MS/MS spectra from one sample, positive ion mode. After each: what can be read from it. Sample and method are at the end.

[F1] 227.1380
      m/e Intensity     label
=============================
  58.0255     0.064
  58.0646     0.342  C3H8N+
  67.0402     0.090
  68.0493     0.689  C4H6N+
  69.0677     0.066   C5H9+
  70.0304     0.091 C3H4NO+
  72.0444     0.292 C3H6NO+
  80.0527     0.079
  85.0405     0.052 C3H5N2O+
  86.0598     1.000 C4H8NO+
  87.0361     0.101
  87.0610     0.072
 108.0766     0.053
 110.0859     0.073
 114.0529     0.070 C5H8NO2+
 114.0912     0.098 C6H12NO+
 125.0332     0.062 C5H5N2O2+
 136.1104     0.053 C9H14N+ (C2H5NO3 lost)
 154.0614     0.112
 169.1306     0.073
 170.0689     0.116
 174.9809     0.054
What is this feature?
Likely formula C11H18N2O3 ([M+H]+, ion C11H19N2O3+). Class: Carboxylic acids and derivatives. (p = 0.93). RT 0.7 min.
Structure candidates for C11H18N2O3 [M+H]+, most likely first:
cyclo(L-Leu-L-4-Hyp), CC(C)CC1NC(=O)C2CC(O)CN2C1=O, p=0.44
cyclo(2-Hydroxy-Pro-Leu), CC(C)CC1NC(=O)C2(O)CCCN2C1=O, p=0.05
CCC(C)C1NC(=O)C2CC(O)CN2C1=O, p=0.04
not listed, p=0.47

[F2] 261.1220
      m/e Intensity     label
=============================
  57.0325     0.133  C3H5O+
  58.0645     0.066  C3H8N+
  68.0497     0.392  C4H6N+
  69.0571     0.102
  81.0521     0.070
  86.0351     0.070
  86.0599     1.000 C4H8NO+
  91.0549     0.055   C7H7+
  93.0693     0.219   C7H9+
  95.0583     0.056 C5H7N2+
  98.0477     0.072
 103.0539     0.142   C8H7+
 105.0706     0.107   C8H9+
 114.0551     0.048 C5H8NO2+
 120.0807     0.503 C8H10N+
 121.0841     0.149
 126.0433     0.071
 127.8841     0.045
 169.0574     0.061
 170.0729     0.182
 171.0694     0.048
 204.1042     0.084
Which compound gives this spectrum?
Likely formula C14H16N2O3 ([M+H]+, ion C14H17N2O3+). (p = 0.96). RT 1.2 min.
Structure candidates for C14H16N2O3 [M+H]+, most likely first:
cyclo(Phe-4-Hyp), O=C1C(Cc2ccccc2)N=C(O)C2CC(O)CN12, p=0.43
cyclo(-L-Phe-D-6-Hyp), O=C1C(Cc2ccccc2)N=C(O)C2(O)CCCN12, p=0.21
O=C1NC(Cc2ccccc2)C(=O)N2CCC(O)C12, p=0.07
3S-hydroxylcyclo(S-Pro-S-Phe), O=C1NC(Cc2ccccc2)C(=O)N2C(O)CCC12, p=0.06
not listed, p=0.23

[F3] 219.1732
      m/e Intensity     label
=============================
  55.0557     0.551   C4H7+
  57.0723     0.512
  67.0551     0.316   C5H7+
  69.0689     0.347   C5H9+
  77.0390     0.636   C6H5+
  79.0559     0.495
  81.0695     0.380   C6H9+
  91.0543     1.000   C7H7+
  93.0701     0.441   C7H9+
 103.0532     0.187   C8H7+
 105.0709     0.661   C8H9+
 106.0794     0.203
 107.0854     0.222  C8H11+
 119.0878     0.326
 120.0918     0.322
 121.1027     0.374 C9H13+ (C6H10O lost)
 133.0998     0.294 C10H13+ (C5H10O lost)
 141.0770     0.236
 145.1046     0.599
 155.0848     0.250
 173.0963     0.213
 175.1095     0.280 C12H15O+ (C3H8 lost)
Annotation?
The ion is C15H23O+. (p = 1.00). RT 2.7 min.

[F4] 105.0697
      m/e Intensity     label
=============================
  50.0160     0.092
  51.0234     1.000 C4H3+ (C4H6 lost)
  52.0261     0.082
  53.0389     0.090 C4H5+ (C4H4 lost)
  65.0380     0.103 C5H5+ (C3H4 lost)
  77.0385     0.416 C6H5+ (C2H4 lost)
 103.0530     0.070
Which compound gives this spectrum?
The ion is C8H9+. (p = 1.00). RT 3.0 min.

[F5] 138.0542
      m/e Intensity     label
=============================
  51.0233     0.831 C4H3+ (C3H5NO2 lost)
  52.0320     0.274
  52.9479     0.121
  53.0041     0.151
  53.0404     0.483
  55.9333     0.145
  56.0483     0.340 C3H6N+ (C4H2O2 lost)
  65.0383     0.859 C5H5+ (C2H3NO2 lost)
  66.0344     0.283 C4H4N+ (C3H4O2 lost)
  66.0468     0.123
  67.0569     0.162
  68.0596     0.161
  70.0666     0.354
  72.9354     0.175
  78.0351     0.636 C5H4N+ (C2H4O2 lost)
  79.0411     0.786
  80.0446     0.193
  81.9402     0.149
  82.9359     0.249
  92.0498     1.000 C6H6N+ (CH2O2 lost)
  93.0580     0.409
  94.0640     0.177
What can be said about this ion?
The ion is C7H8NO2+. Class: Pyridines and derivatives. (p = 1.00). RT 3.2 min.

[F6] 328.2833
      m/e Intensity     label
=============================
  55.0508     0.044
  56.0480     0.160  C3H6N+
  57.0687     0.143   C4H9+
  60.0443     0.224 C2H6NO+
  67.0529     0.129   C5H7+
  70.0625     0.078
  74.0587     1.000 C3H8NO+
  75.0634     0.150
  77.0361     0.096
  95.0859     0.076  C7H11+
 112.0392     0.055
 301.1620     0.056
Identity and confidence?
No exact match. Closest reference: 3-hydroxyhexadecanoyl serine, CCCCCCCCCCCCCC(O)CC(=O)NC(CO)C(=O)O ([M+H]+ 360.2744), shifted by -31.9898 (-O2). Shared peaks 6, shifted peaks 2. So [M+H]+ of C19H37NO3. The scaffold is a hypothesis. RT 3.5 min.

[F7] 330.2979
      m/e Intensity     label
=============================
  55.0542     0.085   C4H7+
  56.0491     0.413  C3H6N+
  57.0725     0.126
  60.0443     0.946 C2H6NO+
  72.0432     0.046 C3H6NO+
  74.0595     1.000 C3H8NO+
  75.0533     0.065
  80.0482     0.096  C5H6N+
  81.0688     0.112   C6H9+
  82.0761     0.047
  83.0882     0.051
  85.1007     0.074  C6H13+
  95.0849     0.069  C7H11+
 126.1268     0.046 C8H16N+
 130.0825     0.047
 132.0393     0.070
 280.3226     0.054
 315.1808     0.048
What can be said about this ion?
The ion is C19H40NO3+. (p = 1.00). RT 3.6 min.

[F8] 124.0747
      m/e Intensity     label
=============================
  52.0172     0.165 C3H2N+ (C4H8O lost)
  54.0394     0.345
  55.0545     0.136 C4H7+ (C3H3NO lost)
  56.0157     0.342
  56.0495     0.835 C3H6N+ (C4H4O lost)
  66.0345     0.313 C4H4N+ (C3H6O lost)
  67.0175     1.000 C4H3O+ (C3H7N lost)
  67.9345     0.283
  68.0492     0.189 C4H6N+ (C3H4O lost)
  80.0492     0.260 C5H6N+ (C2H4O lost)
  82.0655     0.133 C5H8N+ (C2H2O lost)
Which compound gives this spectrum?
Likely formula C7H9NO ([M+H]+, ion C7H10NO+). (p = 0.94). RT 4.8 min.

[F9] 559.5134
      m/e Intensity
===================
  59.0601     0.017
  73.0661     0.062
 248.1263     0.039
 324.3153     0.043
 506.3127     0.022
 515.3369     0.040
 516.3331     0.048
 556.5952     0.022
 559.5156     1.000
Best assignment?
No confident match or formula. RT 4.9 min.

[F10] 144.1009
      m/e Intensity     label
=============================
  58.0656     1.000 C3H8N+ (C4H6O2 lost)
  65.0388     0.058 C5H5+ (C2H9NO2 lost)
  88.9388     0.098
  89.9422     0.231
  91.0540     0.095 C7H7+ (2 H2O + NH3 lost)
 100.9329     0.159
What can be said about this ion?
The ion is C7H14NO2+. (p = 0.92). RT 7.5 min.

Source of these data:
Listed for the study as a whole: Scopulariopsis sp, Beauveria sp.
Acquired on: 6545 Quadrupole Time-of-Flight
Strain: CMB-F338
Material: fungal culture extract
Extract: ethyl acetate
Dataset: FISH LIBRARY Lipodepsipeptides
Accession: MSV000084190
